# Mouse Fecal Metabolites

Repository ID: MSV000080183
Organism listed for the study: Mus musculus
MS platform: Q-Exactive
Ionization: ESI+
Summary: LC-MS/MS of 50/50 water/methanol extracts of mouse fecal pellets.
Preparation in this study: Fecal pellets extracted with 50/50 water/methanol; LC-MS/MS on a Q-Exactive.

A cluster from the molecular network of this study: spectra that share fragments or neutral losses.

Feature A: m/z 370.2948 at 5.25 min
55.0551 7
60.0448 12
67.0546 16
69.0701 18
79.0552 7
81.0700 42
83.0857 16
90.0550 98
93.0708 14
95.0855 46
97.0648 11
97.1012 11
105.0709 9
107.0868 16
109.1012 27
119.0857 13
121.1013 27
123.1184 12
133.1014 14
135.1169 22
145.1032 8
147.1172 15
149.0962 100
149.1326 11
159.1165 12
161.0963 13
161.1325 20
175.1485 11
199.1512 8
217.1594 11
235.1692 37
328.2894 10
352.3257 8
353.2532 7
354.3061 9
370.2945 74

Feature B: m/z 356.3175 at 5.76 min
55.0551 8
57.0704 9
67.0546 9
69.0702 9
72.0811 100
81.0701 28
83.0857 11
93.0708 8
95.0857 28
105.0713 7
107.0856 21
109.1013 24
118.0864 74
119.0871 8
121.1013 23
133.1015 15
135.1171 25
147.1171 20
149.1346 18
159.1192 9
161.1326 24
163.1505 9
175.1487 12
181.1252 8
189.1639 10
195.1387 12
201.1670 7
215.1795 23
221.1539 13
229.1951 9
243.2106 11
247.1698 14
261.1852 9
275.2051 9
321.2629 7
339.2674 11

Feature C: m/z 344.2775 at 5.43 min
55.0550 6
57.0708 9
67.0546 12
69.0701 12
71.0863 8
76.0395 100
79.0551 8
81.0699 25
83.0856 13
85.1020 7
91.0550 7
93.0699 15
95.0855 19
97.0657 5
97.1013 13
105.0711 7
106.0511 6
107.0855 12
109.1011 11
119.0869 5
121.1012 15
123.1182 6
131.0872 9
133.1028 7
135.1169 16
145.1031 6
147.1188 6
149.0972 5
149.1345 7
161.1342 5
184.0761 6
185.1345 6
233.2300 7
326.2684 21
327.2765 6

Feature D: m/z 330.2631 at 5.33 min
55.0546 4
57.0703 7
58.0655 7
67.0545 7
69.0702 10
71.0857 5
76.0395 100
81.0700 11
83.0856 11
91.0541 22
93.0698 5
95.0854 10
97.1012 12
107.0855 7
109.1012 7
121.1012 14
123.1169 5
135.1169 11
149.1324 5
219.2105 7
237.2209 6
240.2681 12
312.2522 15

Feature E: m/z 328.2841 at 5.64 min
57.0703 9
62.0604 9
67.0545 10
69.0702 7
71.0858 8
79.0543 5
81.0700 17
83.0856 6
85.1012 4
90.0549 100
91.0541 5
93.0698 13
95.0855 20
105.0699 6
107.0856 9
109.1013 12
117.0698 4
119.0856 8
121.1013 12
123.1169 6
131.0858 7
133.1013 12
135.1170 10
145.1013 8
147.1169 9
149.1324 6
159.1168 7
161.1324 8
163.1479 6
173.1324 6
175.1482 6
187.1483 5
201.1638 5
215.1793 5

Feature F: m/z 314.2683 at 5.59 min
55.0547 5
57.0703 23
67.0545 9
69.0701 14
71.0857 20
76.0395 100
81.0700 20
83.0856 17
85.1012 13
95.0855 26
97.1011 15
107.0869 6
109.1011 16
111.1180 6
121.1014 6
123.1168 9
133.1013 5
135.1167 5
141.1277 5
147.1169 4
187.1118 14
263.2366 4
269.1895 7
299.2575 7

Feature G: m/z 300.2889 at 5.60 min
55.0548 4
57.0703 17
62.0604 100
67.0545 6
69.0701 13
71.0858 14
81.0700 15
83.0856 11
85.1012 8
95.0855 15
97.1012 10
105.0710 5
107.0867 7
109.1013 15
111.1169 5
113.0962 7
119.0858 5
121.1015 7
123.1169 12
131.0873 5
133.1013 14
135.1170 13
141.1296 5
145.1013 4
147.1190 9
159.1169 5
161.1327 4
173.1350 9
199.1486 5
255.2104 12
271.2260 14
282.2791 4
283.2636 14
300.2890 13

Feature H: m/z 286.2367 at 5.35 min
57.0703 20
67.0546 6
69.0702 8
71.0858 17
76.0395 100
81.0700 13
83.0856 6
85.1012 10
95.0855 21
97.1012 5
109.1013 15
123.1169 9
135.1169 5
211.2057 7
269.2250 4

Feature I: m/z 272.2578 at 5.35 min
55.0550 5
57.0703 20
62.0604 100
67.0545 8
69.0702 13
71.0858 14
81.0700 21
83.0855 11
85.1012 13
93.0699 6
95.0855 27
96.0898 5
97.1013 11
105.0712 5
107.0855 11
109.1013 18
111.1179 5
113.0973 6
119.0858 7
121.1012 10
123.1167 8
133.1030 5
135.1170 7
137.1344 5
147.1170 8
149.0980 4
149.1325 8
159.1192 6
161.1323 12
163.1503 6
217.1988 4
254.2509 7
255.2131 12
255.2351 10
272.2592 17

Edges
F vs H: delta m/z 28.0316, +C2H4
F vs G: delta m/z 13.9794, +O -H2
D vs F: delta m/z 15.9948, +O
H vs I: delta m/z 13.9790, +O -H2
C vs H: delta m/z 58.0407, +C3H6O
E vs G: delta m/z 27.9952, +CO
B vs E: delta m/z 28.0334, +C2H4
A vs E: delta m/z 42.0107, +C2H2O

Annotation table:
F: Tentative: N-palmitoylglycine (C18H35NO3, [M+H]+), CCCCCCCCCCCCCCCC(=O)NCC(=O)O, or a close isomer. Chain, branch and double-bond positions are not determined. (Organic acids and derivatives / Carboxylic acids and derivatives)
H: [M+H]+ of C16H31NO3. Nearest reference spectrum Gly-C14:0, CCCCCCCCCCCCCC(=O)NCC(=O)O; the fit is partial, so an isomer is as likely. Chain, branch and double-bond positions are not determined. Class: Carboxylic acids and derivatives.
G: Level 3: NAE 16:0 | C18H37NO2 | [M+H]+.
D: The precursor loses H2O (water) to 312.2522. [M+H]+ of 3-hydroxyhexadecanoyl glycine (C18H35NO4); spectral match. CCCCCCCCCCCCCC(O)CC(=O)NCC(=O)O Chain isomers are possible. Compound class: Carboxylic acids and derivatives.
I: Fragment formulas: 109.1013 C8H13+, 95.0855 C7H11+, 81.0700 C6H9+, 71.0858 C5H11+, 62.0604 C2H8NO+, 57.0703 C4H9+. Level 3: NAE 14:0 | C16H33NO2 | [M+H]+.
C: Assigned ions: 326.2684 C19H36NO3+, 81.0699 C6H9+, 76.0395 C2H6NO2+. Composition C19H38NO4+; not identified further. Class: Carboxylic acids and derivatives. Confidence 1.00.
E: Level 2: Ala-C16:0 | C19H37NO3 | [M+H]+ | CCCCCCCCCCCCCCCC(=O)NC(C)C(=O)O Chain, branch and double-bond positions are not determined.
B: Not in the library, but it fragments like Leu-C16:0 (CCCCCCCCCCCCCCCC(=O)NC(CC(C)C)C(=O)O) offset by -14.0157 = -CH2. So [M+H]+ of C21H41NO3. Most simply one CH2 fewer (demethylated form or lower homolog), position undetermined. Treat the relationship as a lead only.
A: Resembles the [M+H]+ spectrum of Ala-C16:0 (CCCCCCCCCCCCCCCC(=O)NC(C)C(=O)O, m/z 328.2846); the precursor differs by +C2H2O. That gives C21H39NO4 ([M+H]+). The formula is firmer than the structure.
